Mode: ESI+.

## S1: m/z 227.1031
strong (>30%): 84.0445 [C4H6NO+] 116.0707 [C5H10NO2+] 181.0972 [C9H13N2O2+] 209.0922 [C10H13N2O3+] 227.1030 [C10H15N2O4+ (precursor)]
medium (5-30%): 117.0740 182.1010 210.0955
weak (<5%): 85.0477 125.0232 163.9405 170.0816 [C8H12NO3+] 181.9506 183.1131 200.9190
Annotation: Composition C10H15N2O4+; not identified further. May be an in-source fragment. Confidence 1.00. Eluted at 0.6 min.

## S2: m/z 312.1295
strong (>30%): 85.0285 [C4H5O2+] 97.0285 [C5H5O2+] 105.0183 [C3H5O4+] 127.0390 [C6H7O3+] 145.0496 [C6H9O4+]
medium (5-30%): 81.0337 [C5H5O+] 87.0078 [C3H3O3+] 99.0442 [C5H7O2+] 109.0284 [C6H5O2+] 128.0424 150.0552 [C8H8NO2+] 151.0372 159.0291 [C6H7O5+] 231.0499 [C9H11O7+] 249.0601 [C9H13O8+]
weak (<5%): 86.0328 98.0327 106.0228 107.0503 117.0922 135.1032 136.0771 146.0550 149.0237 151.0605 165.0570 182.0834 189.0413 191.0716 213.0420 232.0569 248.9046 266.9153 272.0226 289.0751
Annotation: Composition C11H22NO9+; not identified further. Confidence 1.00. Eluted at 0.6 min.

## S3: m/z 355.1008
strong (>30%): 355.1001 [C14H20NaO9+ (precursor)]
medium (5-30%): 84.0444 102.0551 127.0390 [C6H7O3+] 130.0500 147.0763 148.0623 181.0971 192.0391 [C8H9NaO4+•] 193.0473 [C8H10NaO4+] 209.0922 244.1295
weak (<5%): 85.0294 [C4H5O2+] 86.0971 87.0083 97.0292 [C5H5O2+] 105.0193 [C3H5O4+] 109.0291 [C6H5O2+] 121.0287 129.1032 138.0560 166.0520 183.1154 183.1507 185.0448 [C8H9O5+] 195.0317 195.0636 [C8H12NaO4+] 195.0792 211.1465 217.0628 220.9371 227.1054 231.0532 308.9052 324.0800 325.0902 [C13H18NaO8+]
Annotation: C14H20NaO9+; most likely C14H20O9 as [M+Na]+. No structure assigned. Likely class: Organooxygen compounds. Confidence 0.94. Eluted at 0.6 min.
Candidates for C14H20O9 [M+Na]+, with the chance of each: Leonuriside A, COc1cc(O)cc(OC)c1OC1OC(CO)C(O)C(O)C1O 0.10 | Koaburaside, COc1cc(OC2OC(CO)C(O)C(O)C2O)cc(OC)c1O 0.06 | none of these 0.84

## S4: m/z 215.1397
strong (>30%): 116.0706 [C5H10NO2+]
medium (5-30%): 117.0742 127.0865 [C6H11N2O+] 215.1399 [C10H19N2O3+ (precursor)]
weak (<5%): 157.0261 197.0922
Annotation: C10H19N2O3+; most likely C10H18N2O3 as [M+H]+. No structure assigned. Confidence 0.93. Eluted at 0.6 min.

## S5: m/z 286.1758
strong (>30%): 116.0706 [C5H10NO2+] 143.1180 [C7H15N2O+]
medium (5-30%): 86.0966 [C5H12N+] 117.0741 123.0440 [C7H7O2+] 171.1128 [C8H15N2O2+] 185.1648 [C10H21N2O+]
weak (<5%): 122.0271 144.1221 165.0550 183.1516 213.1599
Annotation: C13H24N3O4+; most likely C13H23N3O4 as [M+H]+. No structure assigned. Likely class: Carboxylic acids and derivatives. Confidence 0.97. Eluted at 0.6 min.
Candidates for C13H23N3O4 [M+H]+, with the chance of each: Gly-Leu-Pro, CC(C)CC(NC(=O)CN)C(=O)N1CCCC1C(=O)O 0.14 | Ala-Val-Pro, CC(N)C(=O)NC(C(=O)N1CCCC1C(=O)O)C(C)C 0.09 | Gly-Ile-Pro, CCC(C)C(NC(=O)CN)C(=O)N1CCCC1C(=O)O 0.06 | CC(C)CC(N)C(=O)NCC(=O)N1CCCC1C(=O)O 0.06 | Val-Ala-Pro, CC(NC(=O)C(N)C(C)C)C(=O)N1CCCC1C(=O)O 0.03 | none of these 0.62

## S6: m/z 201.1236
strong (>30%): 86.0965 [C5H12N+] 132.1020 [C6H14NO2+] 173.1286 [C8H17N2O2+] 201.1235 [C9H17N2O3+ (precursor)]
medium (5-30%): 84.9597 86.0602 [C4H8NO+] 87.0554 [C3H7N2O+] 114.0915 [C6H12NO+] 128.1072 [C7H14NO+] 131.9745 153.1024 [C8H13N2O+] 155.9745 156.1021 [C8H14NO2+] 157.1339 [C8H17N2O+] 162.0076 177.9566 183.1129 [C9H15N2O2+]
weak (<5%): 87.1006 90.9483 113.9648 114.0560 115.9803 126.0926 132.9601 137.9888 138.0924 141.1021 [C7H13N2O+] 146.9626 149.9873 155.1199 156.1401 159.9710 174.1344 177.9816
Annotation: Composition C9H17N2O3+; not identified further. Confidence 1.00. Eluted at 0.6 min.

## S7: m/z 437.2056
strong (>30%): 203.1026 [C8H15N2O4+]
medium (5-30%): 86.0972 [C5H12N+] 110.0712 [C5H8N3+] 136.0757 [C8H10NO+] 140.0682 149.0235 [C8H5O3+] 156.0790 204.1062 207.1126 [C11H15N2O2+]
weak (<5%): 137.0809
Annotation: C20H29N4O7+; most likely C20H28N4O7 as [M+H]+. No structure assigned. Likely class: Polypeptides. Confidence 0.92. Eluted at 0.6 min.
Candidates for C20H28N4O7 [M+H]+, with the chance of each: CC(NC(=O)C(N)Cc1ccc(O)cc1)C(=O)N1CCCC1C(=O)NC(CO)C(=O)O (in silico) 0.14 | CC(N)C(=O)NC(Cc1ccc(O)cc1)C(=O)N1CCCC1C(=O)NC(CO)C(=O)O (in silico) 0.03 | none of these 0.83

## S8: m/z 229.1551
strong (>30%): 86.0965 [C5H12N+] 229.1547 [C11H21N2O3+ (precursor)]
medium (5-30%): 141.1022 [C7H13N2O+] 183.1492 [C10H19N2O+] 211.1078 212.1112
weak (<5%): 81.0336 84.9599 85.0284 116.0704 [C5H10NO2+] 118.0862 127.0389 132.1022 142.1064 169.0976 170.1003 183.1129
Annotation: C11H21N2O3+; most likely C11H20N2O3 as [M+H]+. No structure assigned. Confidence 0.93. Eluted at 0.6 min.

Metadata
Species: Zea mays
Instrument: Q-Exactive
Preparation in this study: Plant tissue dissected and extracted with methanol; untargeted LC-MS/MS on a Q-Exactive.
Material: corn plant tissue
Treatment: untreated control
Extract: methanol
Title: Corn-Bacillus Interaction V
Keywords: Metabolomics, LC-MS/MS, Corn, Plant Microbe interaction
